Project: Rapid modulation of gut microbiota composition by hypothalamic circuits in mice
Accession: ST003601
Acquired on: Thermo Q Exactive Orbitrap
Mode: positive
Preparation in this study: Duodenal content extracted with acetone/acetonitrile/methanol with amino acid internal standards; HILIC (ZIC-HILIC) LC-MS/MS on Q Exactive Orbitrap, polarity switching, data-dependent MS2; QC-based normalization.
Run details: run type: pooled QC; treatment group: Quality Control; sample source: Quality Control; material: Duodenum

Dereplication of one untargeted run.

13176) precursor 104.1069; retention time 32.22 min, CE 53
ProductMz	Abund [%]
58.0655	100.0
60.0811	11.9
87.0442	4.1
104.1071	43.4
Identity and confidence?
Ion formula C5H14NO+; adduct and structure open. Confidence 1.00.
Peak assignments: 58.0655 C3H8N+ (loss of C2H6O) | 60.0811 C3H10N+ (loss of C2H4O) | 104.1071 C5H14NO+ (precursor)

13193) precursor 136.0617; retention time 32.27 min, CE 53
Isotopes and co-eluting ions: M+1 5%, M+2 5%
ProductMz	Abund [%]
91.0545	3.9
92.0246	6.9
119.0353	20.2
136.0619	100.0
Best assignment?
Ion formula C5H6N5+; adduct and structure open. Confidence 1.00.
Peak assignments: 92.0246 C4H2N3+ (loss of CH4N2) | 119.0353 C5H3N4+ (loss of NH3) | 136.0619 C5H6N5+ (precursor)

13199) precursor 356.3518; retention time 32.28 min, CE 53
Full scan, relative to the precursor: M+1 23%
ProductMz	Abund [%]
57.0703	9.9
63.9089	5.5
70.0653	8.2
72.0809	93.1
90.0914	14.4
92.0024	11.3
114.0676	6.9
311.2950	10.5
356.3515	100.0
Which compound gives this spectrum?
Likely formula C22H45NO2 ([M+H]+, ion C22H46NO2+). Class: Fatty Acyls. Confidence 0.99.
Possible structures for C22H45NO2 [M+H]+ (probability): 2-(dimethylamino)ethyl octadecanoate, CCCCCCCCCCCCCCCCCC(=O)OCCN(C)C (0.28) | 1-(dimethylamino)ethyl octadecanoate, CCCCCCCCCCCCCCCCCC(=O)OC(C)N(C)C (0.04) | none of these (0.68)
Peak assignments: 57.0703 C4H9+ | 70.0653 C4H8N+ | 72.0809 C4H10N+ | 90.0914 C4H12NO+ | 311.2950 C20H39O2+ (loss of C2H7N) | 356.3515 C22H46NO2+ (precursor)

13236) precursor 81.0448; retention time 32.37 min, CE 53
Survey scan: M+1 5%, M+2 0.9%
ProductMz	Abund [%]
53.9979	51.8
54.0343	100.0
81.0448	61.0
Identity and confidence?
Likely formula C4H4N2 ([M+H]+, ion C4H5N2+). Confidence 0.90.
Possible structures for C4H4N2 [M+H]+ (probability): Pyrimidine, c1cncnc1 (0.30) | Pyrazine, c1cnccn1 (0.17) | Succinonitrile, N#CCCC#N (0.09) | Pyridazine, c1ccnnc1 (0.08) | cyclobut-3-ene-1,2-diimine, N=c1ccc1=N (0.06) | none of these (0.30)
Peak assignments: 54.0343 C3H4N+ (loss of HCN) | 81.0448 C4H5N2+ (precursor)

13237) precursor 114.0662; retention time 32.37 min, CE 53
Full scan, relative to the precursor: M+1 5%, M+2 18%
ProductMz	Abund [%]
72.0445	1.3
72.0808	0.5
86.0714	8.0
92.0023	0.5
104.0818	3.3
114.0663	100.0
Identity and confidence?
Ion formula C4H8N3O+; adduct and structure open. Confidence 1.00.
Possible structures (probability): Creatinine, Cn1cc(O)nc1N as [M+H]+ (0.14) | Creatine, CN(CC(=O)O)C(=N)N as [M+H-H2O]+ (0.12) | none of these (0.74)
Peak assignments: 72.0445 C3H6NO+ (loss of CH2N2) | 86.0714 C3H8N3+ (loss of CO) | 114.0663 C4H8N3O+ (precursor)

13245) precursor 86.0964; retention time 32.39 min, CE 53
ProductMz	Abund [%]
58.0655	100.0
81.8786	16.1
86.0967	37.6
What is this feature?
Ion formula C5H12N+; adduct and structure open. Another ion of the same compound would help confirm this. Confidence 0.98.
Peak assignments: 58.0655 C3H8N+ (loss of C2H4) | 86.0967 C5H12N+ (precursor)

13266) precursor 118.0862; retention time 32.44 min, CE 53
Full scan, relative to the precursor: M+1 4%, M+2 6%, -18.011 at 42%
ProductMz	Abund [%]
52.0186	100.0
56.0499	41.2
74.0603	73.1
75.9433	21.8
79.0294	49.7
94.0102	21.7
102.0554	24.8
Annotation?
Ion formula C5H12NO2+; adduct and structure open. Confidence 0.99.
Peak assignments: 52.0186 C3H2N+ (loss of C2H10O2) | 56.0499 C3H6N+ (loss of C2H6O2) | 74.0603 C3H8NO+ (loss of C2H4O) | 102.0554 C4H8NO2+ (loss of CH4)

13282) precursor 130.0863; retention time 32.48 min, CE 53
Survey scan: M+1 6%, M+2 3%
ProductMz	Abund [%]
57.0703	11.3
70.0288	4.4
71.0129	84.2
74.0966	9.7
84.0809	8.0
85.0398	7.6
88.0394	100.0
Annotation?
Likely formula C6H11NO2 ([M+H]+, ion C6H12NO2+). Confidence 0.95.
Possible structures for C6H11NO2 [M+H]+ (probability): CC(C)NC(=O)C=CO (in silico) (0.09) | 3-propoxyprop-2-enamide, CCCOC=CC(N)=O (0.03) | 3-hydroxy-N-propylprop-2-enamide, CCCNC(=O)C=CO (0.03) | none of these (0.85)
Peak assignments: 57.0703 C4H9+ (loss of C2H3NO2) | 70.0288 C3H4NO+ (loss of C3H8O) | 71.0129 C3H3O2+ (loss of C3H9N) | 74.0966 C4H12N+ (loss of C2O2) | 84.0809 C5H10N+ (loss of CH2O2) | 88.0394 C3H6NO2+ (loss of C3H6)

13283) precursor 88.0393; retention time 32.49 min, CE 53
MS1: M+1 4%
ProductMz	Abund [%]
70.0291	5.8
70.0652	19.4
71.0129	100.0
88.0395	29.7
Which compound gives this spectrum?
Ion formula C3H6NO2+; adduct and structure open. Confidence 1.00.
Peak assignments: 70.0291 C3H4NO+ (loss of H2O) | 71.0129 C3H3O2+ (loss of NH3) | 88.0395 C3H6NO2+ (precursor)

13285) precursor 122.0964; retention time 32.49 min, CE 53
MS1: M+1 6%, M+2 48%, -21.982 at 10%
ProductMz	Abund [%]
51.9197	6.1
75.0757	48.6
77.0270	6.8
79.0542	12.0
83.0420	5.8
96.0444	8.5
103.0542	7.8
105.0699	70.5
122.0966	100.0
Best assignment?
Ion formula C8H12N+; adduct and structure open. Confidence 1.00.
Peak assignments: 79.0542 C6H7+ (loss of C2H5N) | 105.0699 C8H9+ (loss of NH3) | 122.0966 C8H12N+ (precursor)

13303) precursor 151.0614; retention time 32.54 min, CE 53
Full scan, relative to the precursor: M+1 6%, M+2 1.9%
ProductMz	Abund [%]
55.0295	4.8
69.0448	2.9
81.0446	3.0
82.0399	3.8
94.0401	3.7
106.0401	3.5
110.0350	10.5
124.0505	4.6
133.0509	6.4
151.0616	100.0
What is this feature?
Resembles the [M+H]+ spectrum of Hypoxanthine (O=c1[nH]cnc2[nH]cnc12, m/z 137.0458); the precursor differs by +CH2. (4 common, 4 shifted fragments) So [M+H]+ of C6H6N4O. The scaffold is a hypothesis.
Peak assignments: 55.0295 C2H3N2+ (loss of C4H4N2O) | 69.0448 C3H5N2+ (loss of C3H2N2O) | 81.0446 C4H5N2+ (loss of C2H2N2O) | 82.0399 C3H4N3+ (loss of C3H3NO) | 94.0401 C4H4N3+ (loss of C2H3NO) | 106.0401 C5H4N3+ (loss of CH3NO) | 110.0350 C4H4N3O+ (loss of C2H3N) | 124.0505 C5H6N3O+ (loss of HCN) | 133.0509 C6H5N4+ (loss of H2O) | 151.0616 C6H7N4O+ (precursor)

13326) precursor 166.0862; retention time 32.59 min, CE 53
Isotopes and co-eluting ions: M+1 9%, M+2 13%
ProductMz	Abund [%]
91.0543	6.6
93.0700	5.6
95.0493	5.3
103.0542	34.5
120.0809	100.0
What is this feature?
C9H11NO2, seen as [M+H]+. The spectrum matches Phenylalanine, NC(Cc1ccccc1)C(=O)O (MSI level 2).
Peak assignments: 91.0543 C7H7+ benzyl/tropylium | 93.0700 C7H9+ (loss of C2H3NO2) | 95.0493 C6H7O+ (loss of C3H5NO) | 103.0542 C8H7+ (loss of CH5NO2) | 120.0809 C8H10N+ phenylalanine immonium

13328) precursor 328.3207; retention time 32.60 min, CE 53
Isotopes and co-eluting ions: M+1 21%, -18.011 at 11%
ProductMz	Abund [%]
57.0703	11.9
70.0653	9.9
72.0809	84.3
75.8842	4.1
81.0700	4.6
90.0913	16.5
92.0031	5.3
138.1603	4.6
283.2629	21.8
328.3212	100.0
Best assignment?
Likely formula C20H41NO2 ([M+H]+, ion C20H42NO2+). Class: Fatty Acyls. Confidence 0.98.
Possible structures for C20H41NO2 [M+H]+ (probability): 2-(dimethylamino)ethyl hexadecanoate, CCCCCCCCCCCCCCCC(=O)OCCN(C)C (0.16) | 1-(dimethylamino)ethyl hexadecanoate, CCCCCCCCCCCCCCCC(=O)OC(C)N(C)C (0.09) | none of these (0.75)
Peak assignments: 57.0703 C4H9+ | 70.0653 C4H8N+ | 72.0809 C4H10N+ | 81.0700 C6H9+ | 90.0913 C4H12NO+ | 283.2629 C18H35O2+ (loss of C2H7N) | 328.3212 C20H42NO2+ (precursor)

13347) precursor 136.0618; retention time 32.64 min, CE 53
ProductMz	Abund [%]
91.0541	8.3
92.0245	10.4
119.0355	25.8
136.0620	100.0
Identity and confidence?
Ion formula C5H6N5+; adduct and structure open. Confidence 1.00.
Peak assignments: 92.0245 C4H2N3+ (loss of CH4N2) | 119.0355 C5H3N4+ (loss of NH3) | 136.0620 C5H6N5+ (precursor)

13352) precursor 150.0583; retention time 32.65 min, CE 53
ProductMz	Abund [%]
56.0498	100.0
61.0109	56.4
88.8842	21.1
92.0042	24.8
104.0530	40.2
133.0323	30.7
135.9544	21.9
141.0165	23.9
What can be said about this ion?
Unassigned.

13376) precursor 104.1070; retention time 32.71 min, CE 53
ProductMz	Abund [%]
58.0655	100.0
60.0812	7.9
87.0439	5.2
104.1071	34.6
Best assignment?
Ion formula C5H14NO+; adduct and structure open. Class: Organonitrogen compounds. Confidence 1.00.
Peak assignments: 58.0655 C3H8N+ (loss of C2H6O) | 60.0812 C3H10N+ (loss of C2H4O) | 104.1071 C5H14NO+ (precursor)

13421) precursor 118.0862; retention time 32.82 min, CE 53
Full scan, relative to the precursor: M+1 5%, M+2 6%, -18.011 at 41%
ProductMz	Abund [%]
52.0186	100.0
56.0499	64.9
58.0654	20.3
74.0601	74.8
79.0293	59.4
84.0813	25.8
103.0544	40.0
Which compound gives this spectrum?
Ion formula C5H12NO2+; adduct and structure open. Confidence 0.99.
Peak assignments: 52.0186 C3H2N+ (loss of C2H10O2) | 56.0499 C3H6N+ (loss of C2H6O2) | 58.0654 C3H8N+ (loss of C2H4O2) | 74.0601 C3H8NO+ (loss of C2H4O)

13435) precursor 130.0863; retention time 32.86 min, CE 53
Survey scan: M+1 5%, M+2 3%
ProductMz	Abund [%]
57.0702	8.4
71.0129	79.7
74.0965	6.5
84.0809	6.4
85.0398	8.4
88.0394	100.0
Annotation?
Likely formula C6H11NO2 ([M+H]+, ion C6H12NO2+). Confidence 0.95.
Possible structures for C6H11NO2 [M+H]+ (probability): CC(C)NC(=O)C=CO (in silico) (0.09) | 3-propoxyprop-2-enamide, CCCOC=CC(N)=O (0.03) | 3-hydroxy-N-propylprop-2-enamide, CCCNC(=O)C=CO (0.03) | none of these (0.85)
Peak assignments: 57.0702 C4H9+ (loss of C2H3NO2) | 71.0129 C3H3O2+ (loss of C3H9N) | 74.0965 C4H12N+ (loss of C2O2) | 84.0809 C5H10N+ (loss of CH2O2) | 88.0394 C3H6NO2+ (loss of C3H6)

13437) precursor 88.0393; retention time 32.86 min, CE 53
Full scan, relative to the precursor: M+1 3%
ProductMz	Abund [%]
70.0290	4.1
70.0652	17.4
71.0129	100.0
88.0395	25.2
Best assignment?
Ion formula C3H6NO2+; adduct and structure open. Confidence 1.00.
Peak assignments: 70.0290 C3H4NO+ (loss of H2O) | 71.0129 C3H3O2+ (loss of NH3) | 88.0395 C3H6NO2+ (precursor)

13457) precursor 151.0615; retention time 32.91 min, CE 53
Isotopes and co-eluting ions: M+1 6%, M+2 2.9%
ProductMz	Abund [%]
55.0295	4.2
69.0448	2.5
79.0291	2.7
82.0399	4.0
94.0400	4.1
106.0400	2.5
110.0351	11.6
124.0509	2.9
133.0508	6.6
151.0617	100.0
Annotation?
Level 3: related to the [M+H]+ ion of Hypoxanthine, O=c1[nH]cnc2[nH]cnc12, with +CH2 (+14.0157 Da). (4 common, 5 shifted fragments) Ion C6H7N4O+, neutral C6H6N4O. The scaffold is a hypothesis.
Peak assignments: 55.0295 C2H3N2+ (loss of C4H4N2O) | 69.0448 C3H5N2+ (loss of C3H2N2O) | 79.0291 C4H3N2+ (loss of C2H4N2O) | 82.0399 C3H4N3+ (loss of C3H3NO) | 94.0400 C4H4N3+ (loss of C2H3NO) | 106.0400 C5H4N3+ (loss of CH3NO) | 110.0351 C4H4N3O+ (loss of C2H3N) | 124.0509 C5H6N3O+ (loss of HCN) | 133.0508 C6H5N4+ (loss of H2O) | 151.0617 C6H7N4O+ (precursor)

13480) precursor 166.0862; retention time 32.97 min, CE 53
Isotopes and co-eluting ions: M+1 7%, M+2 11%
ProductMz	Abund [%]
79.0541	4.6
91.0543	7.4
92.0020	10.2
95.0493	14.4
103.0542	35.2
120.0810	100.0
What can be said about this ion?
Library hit: Phenylalanine; C9H11NO2; [M+H]+; NC(Cc1ccccc1)C(=O)O. Isomers are not excluded.
Peak assignments: 79.0541 C6H7+ (loss of C3H5NO2) | 91.0543 C7H7+ benzyl/tropylium | 95.0493 C6H7O+ (loss of C3H5NO) | 103.0542 C8H7+ (loss of CH5NO2) | 120.0810 C8H10N+ phenylalanine immonium

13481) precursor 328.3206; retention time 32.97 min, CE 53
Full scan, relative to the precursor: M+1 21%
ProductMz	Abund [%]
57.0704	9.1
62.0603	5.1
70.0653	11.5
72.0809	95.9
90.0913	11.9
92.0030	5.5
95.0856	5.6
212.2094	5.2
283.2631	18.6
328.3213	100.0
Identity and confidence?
Likely formula C20H41NO2 ([M+H]+, ion C20H42NO2+). Class: Fatty Acyls. Confidence 0.98.
Possible structures for C20H41NO2 [M+H]+ (probability): 2-(dimethylamino)ethyl hexadecanoate, CCCCCCCCCCCCCCCC(=O)OCCN(C)C (0.16) | 1-(dimethylamino)ethyl hexadecanoate, CCCCCCCCCCCCCCCC(=O)OC(C)N(C)C (0.09) | none of these (0.75)
Peak assignments: 57.0704 C4H9+ | 62.0603 C2H8NO+ | 70.0653 C4H8N+ | 72.0809 C4H10N+ | 90.0913 C4H12NO+ | 95.0856 C7H11+ | 283.2631 C18H35O2+ (loss of C2H7N) | 328.3213 C20H42NO2+ (precursor)
